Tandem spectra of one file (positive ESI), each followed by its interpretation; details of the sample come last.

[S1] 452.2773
{MZ 51.9682 | intensity 38; MZ 55.0549 | intensity 84 | id C4H7+; MZ 57.0343 | intensity 94 | id C3H5O+; MZ 57.0706 | intensity 78 | id C4H9+; MZ 67.0549 | intensity 96 | id C5H7+; MZ 69.0705 | intensity 203 | id C5H9+; MZ 71.0858 | intensity 39; MZ 79.0547 | intensity 56 | id C6H7+; MZ 81.0703 | intensity 172 | id C6H9+; MZ 83.0859 | intensity 218 | id C6H11+; MZ 93.0700 | intensity 54 | id C7H9+; MZ 95.0858 | intensity 132 | id C7H11+; MZ 97.0650 | intensity 42 | id C6H9O+; MZ 97.1014 | intensity 87 | id C7H13+; MZ 107.0852 | intensity 46 | id C8H11+; MZ 121.1011 | intensity 70 | id C9H13+; MZ 123.1172 | intensity 62 | id C9H15+; MZ 135.1172 | intensity 73 | id C10H15+; MZ 145.8439 | intensity 43; MZ 280.2612 | intensity 43; MZ 311.2580 | intensity 999 | id C19H35O3+; MZ 321.8228 | intensity 39; MZ 431.3264 | intensity 48; MZ 435.2758 | intensity 43; MZ 439.1531 | intensity 44}
Annotation: Fragments are those of a lysophosphatidylethanolamine. Mass fits LPE 16:1, C21H42NO7P, as [M+H]+. Eluted at 319 s.

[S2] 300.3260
{MZ 57.0706 | intensity 167 | id C4H9+; MZ 62.0606 | intensity 256 | id C2H8NO+; MZ 71.0861 | intensity 121 | id C5H11+; MZ 85.1019 | intensity 44 | id C6H13+; MZ 110.9291 | intensity 41; MZ 244.2634 | intensity 385 | id C15H34NO+ loss of C4H8; MZ 251.0536 | intensity 43; MZ 254.1975 | intensity 53; MZ 300.3260 | intensity 999 | id C19H42NO+ precursor}
Annotation: Likely formula C19H41NO ([M+H]+, ion C19H42NO+). (p = 0.93). Eluted at 328 s.

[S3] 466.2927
{MZ 55.0549 | intensity 105 | id C4H7+; MZ 57.0342 | intensity 106 | id C3H5O+; MZ 57.0706 | intensity 94 | id C4H9+; MZ 67.0549 | intensity 107 | id C5H7+; MZ 69.0705 | intensity 249 | id C5H9+; MZ 71.0861 | intensity 53 | id C5H11+; MZ 79.0547 | intensity 38; MZ 81.0704 | intensity 151 | id C6H9+; MZ 83.0860 | intensity 204 | id C6H11+; MZ 85.1015 | intensity 31; MZ 93.0703 | intensity 64 | id C7H9+; MZ 95.0859 | intensity 163 | id C7H11+; MZ 97.0653 | intensity 35; MZ 97.1016 | intensity 113 | id C7H13+; MZ 107.0858 | intensity 58 | id C8H11+; MZ 109.1014 | intensity 68 | id C8H13+; MZ 111.1171 | intensity 35; MZ 121.1013 | intensity 95 | id C9H13+; MZ 135.1168 | intensity 84 | id C10H15+; MZ 149.1325 | intensity 47 | id C11H17+; MZ 294.2794 | intensity 32; MZ 325.2733 | intensity 999 | id C20H37O3+}
Annotation: LPE 17:1, C22H44NO7P, [M+H]+; lysophosphatidylethanolamine by its class-specific fragments. Eluted at 327 s.

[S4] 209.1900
{MZ 55.0549 | intensity 378 | id C4H7+; MZ 57.0705 | intensity 180 | id C4H9+; MZ 67.0549 | intensity 207 | id C5H7+; MZ 69.0705 | intensity 999 | id C5H9+; MZ 71.0497 | intensity 99 | id C4H7O+; MZ 71.0861 | intensity 101 | id C5H11+; MZ 79.0548 | intensity 119 | id C6H7+; MZ 81.0704 | intensity 370 | id C6H9+; MZ 83.0860 | intensity 400 | id C6H11+; MZ 85.0653 | intensity 98 | id C5H9O+; MZ 93.0704 | intensity 266 | id C7H9+; MZ 95.0859 | intensity 461 | id C7H11+; MZ 97.0651 | intensity 143 | id C6H9O+; MZ 97.1017 | intensity 322 | id C7H13+; MZ 99.0809 | intensity 84 | id C6H11O+; MZ 107.0858 | intensity 296 | id C8H11+; MZ 109.1014 | intensity 357 | id C8H13+; MZ 111.0810 | intensity 120 | id C7H11O+ loss of C7H14; MZ 111.1171 | intensity 173 | id C8H15+ loss of C6H10O; MZ 121.1014 | intensity 367 | id C9H13+ loss of C5H12O; MZ 123.1171 | intensity 131 | id C9H15+ loss of C5H10O; MZ 125.0964 | intensity 71 | id C8H13O+ loss of C6H12; MZ 135.1169 | intensity 419 | id C10H15+ loss of C4H10O; MZ 139.1112 | intensity 81 | id C9H15O+ loss of C5H10; MZ 149.1325 | intensity 180 | id C11H17+ loss of C3H8O; MZ 167.9935 | intensity 96; MZ 191.1795 | intensity 578 | id C14H23+ loss of H2O; MZ 209.1899 | intensity 493 | id C14H25O+ precursor}
Annotation: The ion is C14H25O+. (p = 1.00). Eluted at 341 s.

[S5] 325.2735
{MZ 55.0549 | intensity 551 | id C4H7+; MZ 57.0342 | intensity 500 | id C3H5O+; MZ 57.0706 | intensity 363 | id C4H9+; MZ 67.0548 | intensity 421 | id C5H7+; MZ 69.0705 | intensity 999 | id C5H9+; MZ 71.0497 | intensity 59 | id C4H7O+; MZ 71.0861 | intensity 177 | id C5H11+; MZ 79.0547 | intensity 165 | id C6H7+; MZ 81.0704 | intensity 530 | id C6H9+; MZ 83.0498 | intensity 37; MZ 83.0860 | intensity 739 | id C6H11+; MZ 85.0653 | intensity 39; MZ 85.1017 | intensity 90 | id C6H13+; MZ 93.0703 | intensity 290 | id C7H9+; MZ 95.0860 | intensity 525 | id C7H11+; MZ 97.0652 | intensity 119 | id C6H9O+; MZ 97.1016 | intensity 391 | id C7H13+; MZ 107.0857 | intensity 195 | id C8H11+; MZ 109.1014 | intensity 215 | id C8H13+; MZ 111.0806 | intensity 62 | id C7H11O+; MZ 111.1170 | intensity 99 | id C8H15+; MZ 121.1013 | intensity 264 | id C9H13+; MZ 123.1172 | intensity 60 | id C9H15+; MZ 125.0961 | intensity 40; MZ 135.1168 | intensity 221 | id C10H15+; MZ 149.1324 | intensity 127 | id C11H17+; MZ 163.1483 | intensity 41 | id C12H19+; MZ 325.2733 | intensity 705 | id C20H37O3+ precursor}
Annotation: Likely formula C20H38O4 ([M+H-H2O]+, ion C20H37O3+). (p = 0.91). Eluted at 328 s.

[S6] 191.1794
{MZ 55.0550 | intensity 142 | id C4H7+; MZ 57.0705 | intensity 77 | id C4H9+; MZ 67.0549 | intensity 191 | id C5H7+; MZ 69.0704 | intensity 182 | id C5H9+; MZ 71.0860 | intensity 33 | id C5H11+; MZ 79.0548 | intensity 294 | id C6H7+; MZ 80.0336 | intensity 32; MZ 81.0703 | intensity 326 | id C6H9+; MZ 83.0860 | intensity 125 | id C6H11+; MZ 93.0703 | intensity 536 | id C7H9+ loss of C7H14; MZ 95.0859 | intensity 404 | id C7H11+ loss of C7H12; MZ 97.1015 | intensity 87 | id C7H13+ loss of C7H10; MZ 103.9802 | intensity 31; MZ 105.0702 | intensity 39 | id C8H9+ loss of C6H14; MZ 107.0858 | intensity 536 | id C8H11+ loss of C6H12; MZ 109.1014 | intensity 378 | id C8H13+ loss of C6H10; MZ 121.1013 | intensity 802 | id C9H13+ loss of C5H10; MZ 123.1172 | intensity 119 | id C9H15+ loss of C5H8; MZ 135.1168 | intensity 814 | id C10H15+ loss of C4H8; MZ 143.1756 | intensity 34; MZ 149.1325 | intensity 387 | id C11H17+ loss of C3H6; MZ 163.1479 | intensity 46 | id C12H19+ loss of C2H4; MZ 173.0962 | intensity 37; MZ 191.1793 | intensity 999 | id C14H23+ precursor}
Annotation: The ion is C14H23+. (p = 1.00) May be an in-source fragment of S4. Eluted at 341 s.

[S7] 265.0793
{MZ 148.0214 | intensity 512 | id C8H6NS+; MZ 231.0916 | intensity 35; MZ 232.0993 | intensity 999 | id C16H12N2+•; MZ 265.0777 | intensity 100 | id C16H13N2S+ precursor}
Annotation: Likely formula C16H12N2S ([M+H]+, ion C16H13N2S+). (p = 0.97). Eluted at 320 s.
Candidates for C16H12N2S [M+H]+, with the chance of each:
18% 2-(1H-indol-2-ylsulfanyl)-1H-indole, c1ccc2[nH]c(Sc3cc4ccccc4[nH]3)cc2c1
7% 3-(1H-indol-3-ylsulfanyl)-1H-indole, c1ccc2c(Sc3c[nH]c4ccccc34)c[nH]c2c1
4% 5-(1H-indol-5-ylsulfanyl)-1H-indole, c1cc2cc(Sc3ccc4[nH]ccc4c3)ccc2[nH]1
4% c1ccc2c(c1)NC1c3[nH]c4ccccc4c3SC21
3% 4-(1H-indol-4-ylsulfanyl)-1H-indole, c1cc(Sc2cccc3[nH]ccc23)c2cc[nH]c2c1
64% not listed

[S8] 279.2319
{MZ 55.0550 | intensity 164 | id C4H7+; MZ 57.0706 | intensity 623 | id C4H9+; MZ 67.0548 | intensity 945 | id C5H7+; MZ 69.0704 | intensity 257 | id C5H9+; MZ 79.0547 | intensity 175 | id C6H7+; MZ 81.0704 | intensity 999 | id C6H9+; MZ 83.0861 | intensity 138 | id C6H11+; MZ 85.1017 | intensity 697 | id C6H13+; MZ 91.0547 | intensity 156 | id C7H7+; MZ 93.0704 | intensity 279 | id C7H9+; MZ 95.0859 | intensity 839 | id C7H11+; MZ 105.0702 | intensity 83 | id C8H9+; MZ 107.0859 | intensity 167 | id C8H11+; MZ 109.1014 | intensity 443 | id C8H13+; MZ 113.0963 | intensity 706 | id C7H13O+; MZ 119.0860 | intensity 87 | id C9H11+; MZ 121.1013 | intensity 188 | id C9H13+; MZ 123.1172 | intensity 190 | id C9H15+; MZ 127.1120 | intensity 110 | id C8H15O+; MZ 133.1010 | intensity 350 | id C10H13+; MZ 135.1167 | intensity 272 | id C10H15+; MZ 137.1325 | intensity 113 | id C10H17+; MZ 149.0969 | intensity 82 | id C10H13O+; MZ 149.1324 | intensity 136 | id C11H17+; MZ 151.1116 | intensity 105 | id C10H15O+; MZ 151.1484 | intensity 77 | id C11H19+; MZ 219.0568 | intensity 89; MZ 279.2314 | intensity 324 | id C18H31O2+ precursor}
Annotation: The ion is C18H31O2+. (p = 1.00). Eluted at 326 s.

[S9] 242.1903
{MZ 130.0652 | intensity 999 | id C9H8N+; MZ 242.1900 | intensity 128 | id C17H24N+ precursor}
Annotation: The ion is C17H24N+. (p = 0.97). Eluted at 326 s.
Candidates, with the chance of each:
28% 2-octylisoquinolin-2-ium, CCCCCCCC[n+]1ccc2ccccc2c1 as [M]+
4% 1-pentyl-2,3,4,9-tetrahydro-1H-carbazole, CCCCCC1CCCc2c1[nH]c1ccccc21 as [M+H]+
3% N-octyl-3-phenylprop-2-enamide, CCCCCCCCNC(=O)C=Cc1ccccc1 as [M+H-H2O]+
65% not listed

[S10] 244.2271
{MZ 57.0705 | intensity 135 | id C4H9+; MZ 62.0607 | intensity 999 | id C2H8NO+; MZ 71.0860 | intensity 98 | id C5H11+; MZ 85.1016 | intensity 35; MZ 95.0858 | intensity 37 | id C7H11+; MZ 165.8758 | intensity 35; MZ 209.8052 | intensity 33; MZ 220.1801 | intensity 100; MZ 226.2163 | intensity 38 | id C14H28NO+ loss of H2O; MZ 227.2003 | intensity 87 | id C14H27O2+ loss of NH3}
Annotation: Neutral formula C14H29NO2 ([M+H]+); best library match N-lauroylethanolamine, SMILES CCCCCCCCCCCC(=O)NCCO. Shorthand NAE 12:0. Branching and double-bond position are not determined by this spectrum. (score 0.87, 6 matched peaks). Eluted at 321 s.

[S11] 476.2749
{MZ 57.0705 | intensity 62; MZ 71.0861 | intensity 74; MZ 85.1017 | intensity 45 | id C6H13+; MZ 120.9665 | intensity 188; MZ 145.9978 | intensity 56 | id C2H6NNaO3P+; MZ 190.7878 | intensity 32; MZ 195.0021 | intensity 156; MZ 234.2779 | intensity 32; MZ 292.7320 | intensity 37; MZ 313.2739 | intensity 415 | id C19H37O3+; MZ 320.7581 | intensity 37; MZ 353.2655 | intensity 58 | id C19H38NaO4+; MZ 415.2216 | intensity 220 | id C19H37NaO6P+ loss of C2H7NO; MZ 433.1631 | intensity 55; MZ 433.2321 | intensity 999 | id C19H39NaO7P+ loss of C2H5N}
Annotation: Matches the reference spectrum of LPE 16:0: C21H44NO7P, ion [M+Na]+. The spectrum gives chain length, not branching or attachment site. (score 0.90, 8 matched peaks). Eluted at 333 s.

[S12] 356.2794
{MZ 57.0705 | intensity 114 | id C4H9+; MZ 60.0449 | intensity 293 | id C2H6NO+; MZ 67.0548 | intensity 277 | id C5H7+; MZ 69.0702 | intensity 68 | id C5H9+; MZ 74.0970 | intensity 83 | id C4H12N+; MZ 81.0703 | intensity 478 | id C6H9+; MZ 83.0863 | intensity 94 | id C6H11+; MZ 85.1016 | intensity 180 | id C6H13+; MZ 93.0704 | intensity 65 | id C7H9+; MZ 95.0859 | intensity 454 | id C7H11+; MZ 109.1015 | intensity 396 | id C8H13+; MZ 113.0966 | intensity 252 | id C7H13O+; MZ 114.1283 | intensity 82 | id C7H16N+; MZ 123.1169 | intensity 191 | id C9H15+; MZ 133.1016 | intensity 141 | id C10H13+; MZ 167.1430 | intensity 84 | id C11H19O+; MZ 168.1382 | intensity 878 | id C10H18NO+; MZ 186.1487 | intensity 999 | id C10H20NO2+; MZ 187.1311 | intensity 68; MZ 210.1486 | intensity 360 | id C12H20NO2+; MZ 261.2219 | intensity 87 | id C18H29O+ loss of C2H9NO3; MZ 278.2482 | intensity 130 | id C18H32NO+ loss of C2H6O3; MZ 279.2310 | intensity 287; MZ 296.2581 | intensity 569 | id C18H34NO2+ loss of C2H4O2; MZ 310.0964 | intensity 68; MZ 320.2545 | intensity 66; MZ 338.2692 | intensity 152 | id C20H36NO3+ loss of H2O; MZ 356.2799 | intensity 431 | id C20H38NO4+ precursor}
Annotation: The ion is C20H38NO4+. (p = 0.98). Eluted at 327 s.

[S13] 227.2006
{MZ 55.0549 | intensity 394 | id C4H7+; MZ 57.0705 | intensity 490 | id C4H9+; MZ 67.0548 | intensity 193 | id C5H7+; MZ 69.0705 | intensity 999 | id C5H9+; MZ 71.0497 | intensity 71 | id C4H7O+; MZ 71.0861 | intensity 300 | id C5H11+; MZ 79.0549 | intensity 86 | id C6H7+; MZ 81.0704 | intensity 363 | id C6H9+; MZ 83.0860 | intensity 567 | id C6H11+; MZ 85.1016 | intensity 160 | id C6H13+; MZ 93.0703 | intensity 225 | id C7H9+; MZ 95.0859 | intensity 371 | id C7H11+; MZ 97.0652 | intensity 215 | id C6H9O+; MZ 97.1015 | intensity 407 | id C7H13+; MZ 107.0857 | intensity 211 | id C8H11+; MZ 109.1014 | intensity 254 | id C8H13+; MZ 111.0808 | intensity 160 | id C7H11O+; MZ 111.1172 | intensity 176 | id C8H15+; MZ 121.1013 | intensity 289 | id C9H13+; MZ 123.1171 | intensity 82 | id C9H15+; MZ 125.0964 | intensity 139 | id C8H13O+; MZ 135.1168 | intensity 363; MZ 139.1118 | intensity 137 | id C9H15O+ loss of C5H12O; MZ 149.1325 | intensity 171 | id C11H17+ loss of C3H10O2; MZ 153.1275 | intensity 87 | id C10H17O+ loss of C4H10O; MZ 191.1795 | intensity 322 | id C14H23+ loss of 2 H2O; MZ 209.1894 | intensity 99 | id C14H25O+ loss of H2O; MZ 218.9308 | intensity 77}
Annotation: The ion is C14H27O2+. (p = 1.00). Eluted at 340 s.

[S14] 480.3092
{MZ 55.0550 | intensity 121 | id C4H7+; MZ 57.0343 | intensity 109 | id C3H5O+; MZ 57.0707 | intensity 175 | id C4H9+; MZ 58.0658 | intensity 151 | id C3H8N+; MZ 64.9358 | intensity 48; MZ 67.0550 | intensity 92 | id C5H7+; MZ 69.0704 | intensity 328 | id C5H9+; MZ 71.0861 | intensity 132 | id C5H11+; MZ 74.0971 | intensity 92 | id C4H12N+; MZ 81.0705 | intensity 174 | id C6H9+; MZ 83.0860 | intensity 319 | id C6H11+; MZ 93.0703 | intensity 68 | id C7H9+; MZ 95.0861 | intensity 223 | id C7H11+; MZ 97.0651 | intensity 61 | id C6H9O+; MZ 97.1015 | intensity 165 | id C7H13+; MZ 109.1016 | intensity 143 | id C8H13+; MZ 121.1011 | intensity 87 | id C9H13+; MZ 135.1175 | intensity 68 | id C10H15+; MZ 149.1317 | intensity 56 | id C11H17+; MZ 155.0103 | intensity 124 | id C3H8O5P+; MZ 162.8047 | intensity 50; MZ 190.8734 | intensity 51; MZ 260.7419 | intensity 50; MZ 326.2764 | intensity 138; MZ 339.2886 | intensity 999; MZ 406.4883 | intensity 57}
Annotation: LPE 18:1, C23H46NO7P, [M+H]+; lysophosphatidylethanolamine by its class-specific fragments. Eluted at 335 s.

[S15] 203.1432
{MZ 55.0548 | intensity 87 | id C4H7+; MZ 69.0705 | intensity 660 | id C5H9+; MZ 81.0704 | intensity 163 | id C6H9+; MZ 93.0704 | intensity 112 | id C7H9+; MZ 95.0495 | intensity 387 | id C6H7O+; MZ 95.0860 | intensity 203 | id C7H11+; MZ 97.0651 | intensity 231 | id C6H9O+; MZ 105.0702 | intensity 283 | id C8H9+ loss of C6H10O; MZ 107.0858 | intensity 267 | id C8H11+ loss of C6H8O; MZ 109.0649 | intensity 66 | id C7H9O+ loss of C7H10; MZ 119.0857 | intensity 432 | id C9H11+ loss of C5H8O; MZ 121.1011 | intensity 120 | id C9H13+ loss of C5H6O; MZ 129.0699 | intensity 66 | id C10H9+ loss of C4H10O; MZ 131.0859 | intensity 177 | id C10H11+ loss of C4H8O; MZ 133.1013 | intensity 185 | id C10H13+ loss of C4H6O; MZ 142.0783 | intensity 67 | id C11H10+•; MZ 143.0853 | intensity 262 | id C11H11+ loss of C3H8O; MZ 145.1010 | intensity 320 | id C11H13+ loss of C3H6O; MZ 147.0804 | intensity 89 | id C10H11O+ loss of C4H8; MZ 147.1171 | intensity 80 | id C11H15+ loss of C3H4O; MZ 157.1012 | intensity 537 | id C12H13+ loss of C2H6O; MZ 159.1168 | intensity 403 | id C12H15+ loss of C2H4O; MZ 161.0961 | intensity 172 | id C11H13O+ loss of C3H6; MZ 170.1091 | intensity 235 | id C13H14+•; MZ 173.1324 | intensity 95 | id C13H17+ loss of CH2O; MZ 175.1478 | intensity 112 | id C13H19+ loss of CO; MZ 185.1321 | intensity 294 | id C14H17+ loss of H2O; MZ 203.1429 | intensity 999 | id C14H19O+ precursor}
Annotation: The ion is C14H19O+. (p = 1.00). Eluted at 326 s.

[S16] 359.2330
{MZ 66.0883 | intensity 38; MZ 71.0860 | intensity 53; MZ 132.0814 | intensity 42 | id C9H10N+; MZ 146.0598 | intensity 212 | id C9H8NO+; MZ 159.0918 | intensity 346 | id C10H11N2+ tryptophan immonium; MZ 161.0560 | intensity 42; MZ 188.0705 | intensity 999 | id C11H10NO2+; MZ 205.0970 | intensity 128 | id C11H13N2O2+; MZ 221.1761 | intensity 100}
Annotation: [M+H]+ of C10:0 N-Acyl Tryptophan (C21H30N2O3); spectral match. CCCCCCCCCC(=O)NC(Cc1c[nH]c2ccccc12)C(=O)O Regioisomers cannot be ruled out by MS2. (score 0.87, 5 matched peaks). Eluted at 330 s.

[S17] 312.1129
{MZ 167.0606 | intensity 68 | id C11H7N2+; MZ 185.0708 | intensity 999 | id C11H9N2O+; MZ 213.0658 | intensity 359; MZ 312.1126 | intensity 281 | id C20H14N3O+ precursor}
Annotation: Likely formula C20H13N3O ([M+H]+, ion C20H14N3O+). (p = 0.99). Eluted at 319 s.
Candidates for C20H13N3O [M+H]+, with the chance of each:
16% (1H-Indol-3-yl)(9H-pyrido[3,4-b]indol-1-yl)methanone, O=C(c1c[nH]c2ccccc12)c1nccc2c1[nH]c1ccccc12
10% Marinoquinoline F, O=C(c1c[nH]c2ccccc12)c1nc2ccccc2c2cc[nH]c12
74% not listed

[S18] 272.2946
{MZ 57.0705 | intensity 297 | id C4H9+; MZ 62.0607 | intensity 461 | id C2H8NO+; MZ 71.0861 | intensity 234 | id C5H11+; MZ 85.1016 | intensity 132 | id C6H13+; MZ 254.2844 | intensity 14; MZ 272.2945 | intensity 999 | id C17H38NO+ precursor}
Annotation: Likely formula C17H37NO ([M+H]+, ion C17H38NO+). (p = 0.99). Eluted at 328 s.
Candidates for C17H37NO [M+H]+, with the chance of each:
12% CCCCCCCCCCCCCC(C)NCCO (in silico)
10% 2-pentadecoxyethanamine, CCCCCCCCCCCCCCCOCCN
78% not listed

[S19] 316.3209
{MZ 57.0706 | intensity 104 | id C4H9+; MZ 70.0658 | intensity 79; MZ 71.0862 | intensity 63 | id C5H11+; MZ 79.0776 | intensity 11; MZ 85.1017 | intensity 36 | id C6H13+; MZ 88.0762 | intensity 184; MZ 102.0918 | intensity 17; MZ 106.0866 | intensity 270; MZ 187.1117 | intensity 32; MZ 188.1151 | intensity 55; MZ 298.3101 | intensity 44 | id C19H40NO+ loss of H2O; MZ 316.3207 | intensity 999 | id C19H42NO2+ precursor}
Annotation: The ion is C19H42NO2+. (p = 1.00). Eluted at 333 s.

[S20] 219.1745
{MZ 67.0976 | intensity 24; MZ 69.0702 | intensity 36 | id C5H9+; MZ 82.9453 | intensity 204; MZ 95.0489 | intensity 38 | id C6H7O+; MZ 95.0866 | intensity 31 | id C7H11+; MZ 107.0852 | intensity 35 | id C8H11+; MZ 109.1010 | intensity 40 | id C8H13+; MZ 114.0670 | intensity 35; MZ 119.0860 | intensity 101 | id C9H11+; MZ 121.1011 | intensity 53 | id C9H13+ loss of C6H10O; MZ 123.0241 | intensity 48; MZ 131.9311 | intensity 32; MZ 133.1011 | intensity 32 | id C10H13+ loss of C5H10O; MZ 135.0811 | intensity 34 | id C9H11O+ loss of C6H12; MZ 143.0213 | intensity 30; MZ 161.0964 | intensity 33 | id C11H13O+ loss of C4H10; MZ 161.1338 | intensity 35; MZ 203.1433 | intensity 321 | id C14H19O+ loss of CH4; MZ 219.1741 | intensity 999 | id C15H23O+ precursor}
Annotation: The ion is C15H23O+. (p = 1.00). Eluted at 337 s.
Candidates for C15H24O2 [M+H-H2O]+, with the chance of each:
30% 3,5-Di-tert-butyl-4-hydroxybenzyl alcohol, CC(C)(C)c1cc(CO)cc(C(C)(C)C)c1O
70% not listed

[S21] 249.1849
{MZ 71.0497 | intensity 192 | id C4H7O+; MZ 83.0859 | intensity 17; MZ 93.0700 | intensity 32 | id C7H9+; MZ 99.0808 | intensity 21 | id C6H11O+; MZ 105.0699 | intensity 23 | id C8H9+; MZ 106.0567 | intensity 20; MZ 107.0864 | intensity 22 | id C8H11+; MZ 121.1014 | intensity 298 | id C9H13+; MZ 123.1164 | intensity 33 | id C9H15+; MZ 133.0648 | intensity 66 | id C9H9O+; MZ 135.0807 | intensity 19 | id C9H11O+; MZ 135.1167 | intensity 70 | id C10H15+; MZ 135.1586 | intensity 16; MZ 147.1168 | intensity 29 | id C11H15+; MZ 149.0965 | intensity 35 | id C10H13O+; MZ 151.1115 | intensity 30 | id C10H15O+ loss of C6H10O; MZ 161.1321 | intensity 31 | id C12H17+ loss of C4H8O2; MZ 163.1118 | intensity 69 | id C11H15O+ loss of C5H10O; MZ 179.1431 | intensity 436 | id C12H19O+ loss of C4H6O; MZ 189.1272 | intensity 28 | id C13H17O+ loss of C3H8O; MZ 203.1789 | intensity 27 | id C15H23+ loss of CH2O2; MZ 231.1746 | intensity 127 | id C16H23O+ loss of H2O; MZ 249.1847 | intensity 999 | id C16H25O2+ precursor}
Annotation: The ion is C16H25O2+. (p = 0.99). Eluted at 324 s.

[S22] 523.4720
{MZ 55.0550 | intensity 162 | id C4H7+; MZ 57.0706 | intensity 999 | id C4H9+; MZ 67.0550 | intensity 290 | id C5H7+; MZ 69.0705 | intensity 603 | id C5H9+; MZ 71.0862 | intensity 729 | id C5H11+; MZ 81.0704 | intensity 667 | id C6H9+; MZ 83.0860 | intensity 408 | id C6H11+; MZ 85.1017 | intensity 402 | id C6H13+; MZ 95.0860 | intensity 858 | id C7H11+; MZ 97.1016 | intensity 243 | id C7H13+; MZ 109.1015 | intensity 359 | id C8H13+; MZ 111.1173 | intensity 188 | id C8H15+; MZ 121.1019 | intensity 36; MZ 123.1170 | intensity 266 | id C9H15+; MZ 125.1312 | intensity 32; MZ 137.1323 | intensity 113 | id C10H17+; MZ 151.1483 | intensity 74 | id C11H19+; MZ 162.0864 | intensity 36; MZ 184.2172 | intensity 34; MZ 201.8537 | intensity 33; MZ 249.2181 | intensity 39; MZ 303.3261 | intensity 41; MZ 314.7997 | intensity 35; MZ 523.4724 | intensity 402 | id C33H63O4+ precursor}
Annotation: Likely formula C33H64O5 ([M+H-H2O]+, ion C33H63O4+). (p = 0.94). Eluted at 332 s.

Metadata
Species: Escherichia coli
Mass spectrometer: Q Exactive HF
Preparation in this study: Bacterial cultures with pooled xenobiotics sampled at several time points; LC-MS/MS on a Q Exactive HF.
This injection: method: Q Exactive HF; time: time point 9
Study: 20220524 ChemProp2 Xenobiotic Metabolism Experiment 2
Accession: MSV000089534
